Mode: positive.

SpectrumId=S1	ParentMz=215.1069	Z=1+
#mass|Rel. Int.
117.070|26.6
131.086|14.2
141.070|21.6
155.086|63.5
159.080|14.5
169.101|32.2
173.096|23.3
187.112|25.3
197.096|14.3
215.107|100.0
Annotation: The ion is C14H15O2+. Elutes at 326 s.
Annotated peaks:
  117.070 C9H9+ (C5H6O2 lost)
  131.086 C10H11+ (C4H4O2 lost)
  141.070 C11H9+ (C3H6O2 lost)
  155.086 C12H11+ (C2H4O2 lost)
  159.080 C11H11O+ (C3H4O lost)
  169.101 C13H13+ (CH2O2 lost)
  173.096 C12H13O+ (C2H2O lost)
  187.112 C13H15O+ (CO lost)
  197.096 C14H13O+ (H2O lost)
  215.107 C14H15O2+ precursor

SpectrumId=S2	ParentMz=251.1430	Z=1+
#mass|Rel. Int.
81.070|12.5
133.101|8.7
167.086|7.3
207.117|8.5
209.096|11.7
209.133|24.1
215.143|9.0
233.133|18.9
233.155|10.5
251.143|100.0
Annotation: The ion is C18H19O+. Elutes at 326 s.
Annotated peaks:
  81.070 C6H9+
  133.101 C10H13+
  167.086 C13H11+ (C5H8O lost)
  207.117 C16H15+ (C2H4O lost)
  209.096 C15H13O+ (C3H6 lost)
  209.133 C16H17+ (C2H2O lost)
  233.133 C18H17+ (H2O lost)
  251.143 C18H19O+ precursor

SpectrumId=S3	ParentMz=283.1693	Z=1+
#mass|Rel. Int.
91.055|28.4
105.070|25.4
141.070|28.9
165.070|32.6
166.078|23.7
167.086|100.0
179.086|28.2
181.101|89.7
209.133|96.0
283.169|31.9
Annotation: The ion is C19H23O2+. Elutes at 345 s.
Annotated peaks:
  91.055 C7H7+
  105.070 C8H9+
  141.070 C11H9+
  165.070 C13H9+
  166.078 C13H10+•
  167.086 C13H11+
  179.086 C14H11+
  181.101 C14H13+
  209.133 C16H17+ (C3H6O2 lost)
  283.169 C19H23O2+ precursor

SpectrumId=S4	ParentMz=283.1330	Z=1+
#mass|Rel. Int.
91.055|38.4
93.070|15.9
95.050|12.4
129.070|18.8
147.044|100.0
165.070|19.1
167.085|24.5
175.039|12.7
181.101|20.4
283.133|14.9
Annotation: The ion is C18H19O3+. Elutes at 348 s.
Annotated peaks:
  91.055 C7H7+
  93.070 C7H9+
  95.050 C6H7O+
  129.070 C10H9+
  147.044 C9H7O2+
  165.070 C13H9+
  167.085 C13H11+
  175.039 C10H7O3+
  181.101 C14H13+
  283.133 C18H19O3+ precursor

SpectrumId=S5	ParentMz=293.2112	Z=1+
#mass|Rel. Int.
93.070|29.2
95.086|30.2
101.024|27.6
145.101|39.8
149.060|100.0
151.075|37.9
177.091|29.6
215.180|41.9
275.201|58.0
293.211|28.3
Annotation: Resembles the [M+H]+ spectrum of 9a-hydroxy-3,4a,5-trimethyl-5,6,7,8,8a,9-hexahydro-4H-benzo[f][1]benzofuran-2-one (CC1=C2CC3(C)C(C)CCCC3CC2(O)OC1=O, m/z 251.1642); the precursor differs by +C3H6. Formula C18H28O3, [M+H]+. The formula is firmer than the structure. Elutes at 357 s.
Annotated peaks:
  93.070 C7H9+
  95.086 C7H11+
  145.101 C11H13+
  149.060 C9H9O2+
  151.075 C9H11O2+
  177.091 C11H13O2+
  275.201 C18H27O2+ (H2O lost)
  293.211 C18H29O3+ precursor

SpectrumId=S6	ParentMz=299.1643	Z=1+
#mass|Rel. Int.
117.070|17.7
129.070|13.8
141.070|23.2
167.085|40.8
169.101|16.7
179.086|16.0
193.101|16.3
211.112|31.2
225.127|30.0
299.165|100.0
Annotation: The ion is C19H23O3+. Elutes at 360 s.
Annotated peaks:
  117.070 C9H9+
  129.070 C10H9+
  141.070 C11H9+
  167.085 C13H11+
  169.101 C13H13+
  179.086 C14H11+
  193.101 C15H13+
  211.112 C15H15O+ (C4H8O2 lost)
  225.127 C16H17O+ (C3H6O2 lost)
  299.165 C19H23O3+ precursor

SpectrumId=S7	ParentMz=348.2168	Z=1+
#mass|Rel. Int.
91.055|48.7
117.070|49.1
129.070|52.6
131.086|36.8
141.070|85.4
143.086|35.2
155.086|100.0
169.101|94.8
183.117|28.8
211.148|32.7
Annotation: The ion is C20H30NO4+. Elutes at 363 s.
Annotated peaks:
  91.055 C7H7+
  117.070 C9H9+
  129.070 C10H9+
  131.086 C10H11+
  141.070 C11H9+
  143.086 C11H11+
  155.086 C12H11+
  169.101 C13H13+
  183.117 C14H15+
  211.148 C16H19+

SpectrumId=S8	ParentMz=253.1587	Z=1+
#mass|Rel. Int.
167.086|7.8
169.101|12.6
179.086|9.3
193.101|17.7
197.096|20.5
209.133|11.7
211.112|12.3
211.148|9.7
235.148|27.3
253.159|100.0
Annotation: The ion is C18H21O+. Elutes at 364 s.
Annotated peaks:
  167.086 C13H11+ (C5H10O lost)
  169.101 C13H13+ (C5H8O lost)
  179.086 C14H11+ (C4H10O lost)
  193.101 C15H13+ (C3H8O lost)
  197.096 C14H13O+ (C4H8 lost)
  209.133 C16H17+ (C2H4O lost)
  211.112 C15H15O+ (C3H6 lost)
  211.148 C16H19+ (C2H2O lost)
  235.148 C18H19+ (H2O lost)
  253.159 C18H21O+ precursor

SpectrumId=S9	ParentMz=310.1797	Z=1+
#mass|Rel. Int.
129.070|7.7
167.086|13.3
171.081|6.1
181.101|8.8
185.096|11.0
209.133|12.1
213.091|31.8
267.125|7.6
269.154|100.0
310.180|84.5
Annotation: The ion is C20H24NO2+. Elutes at 389 s.
Annotated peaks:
  129.070 C10H9+
  167.086 C13H11+
  171.081 C12H11O+
  181.101 C14H13+
  185.096 C13H13O+
  209.133 C16H17+
  213.091 C14H13O2+ (C6H11N lost)
  269.154 C18H21O2+ (C2H3N lost)
  310.180 C20H24NO2+ precursor

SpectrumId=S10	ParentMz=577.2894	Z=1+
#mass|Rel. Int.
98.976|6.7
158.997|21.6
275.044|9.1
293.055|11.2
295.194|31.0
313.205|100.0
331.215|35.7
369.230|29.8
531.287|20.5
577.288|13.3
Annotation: Unassigned. Elutes at 390 s.

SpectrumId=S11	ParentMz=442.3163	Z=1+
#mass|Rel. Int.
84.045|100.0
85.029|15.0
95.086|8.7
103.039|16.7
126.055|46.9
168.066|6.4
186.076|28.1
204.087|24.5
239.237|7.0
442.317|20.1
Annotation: The ion is C24H44NO6+. Elutes at 394 s.
Structure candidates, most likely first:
  CCCCCCCCCCCCCCCC(=O)N(C(C)=O)C1C(O)OC(CO)C(O)C1O as [M+H-H2O]+ (in silico) (0.10)
  CCCCCCCCCCCCCCCC(=O)OCC(O)COC(=O)C1CCC(=O)N1 as [M+H]+ (0.03)
  something else (0.87)
Annotated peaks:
  84.045 C4H6NO+
  85.029 C4H5O2+
  95.086 C7H11+
  103.039 C4H7O3+
  126.055 C6H8NO2+
  168.066 C8H10NO3+
  186.076 C8H12NO4+
  204.087 C8H14NO5+
  239.237 C16H31O+
  442.317 C24H44NO6+ precursor

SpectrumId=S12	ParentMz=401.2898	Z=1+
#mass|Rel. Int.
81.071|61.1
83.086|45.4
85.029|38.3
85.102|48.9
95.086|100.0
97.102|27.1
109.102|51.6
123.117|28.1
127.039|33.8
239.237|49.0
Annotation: The ion is C22H41O6+. Elutes at 394 s.
Annotated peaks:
  81.071 C6H9+
  83.086 C6H11+
  85.029 C4H5O2+
  85.102 C6H13+
  95.086 C7H11+
  97.102 C7H13+
  109.102 C8H13+
  123.117 C9H15+
  127.039 C6H7O3+
  239.237 C16H31O+

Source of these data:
Sample origin: Stachytarpheta cayennensis
Acquired on: Q Exactive
Extract: methanol-water (4:1)
Material: plant
Latitude and longitude as deposited: 21.64 N, 158.07 W
Method: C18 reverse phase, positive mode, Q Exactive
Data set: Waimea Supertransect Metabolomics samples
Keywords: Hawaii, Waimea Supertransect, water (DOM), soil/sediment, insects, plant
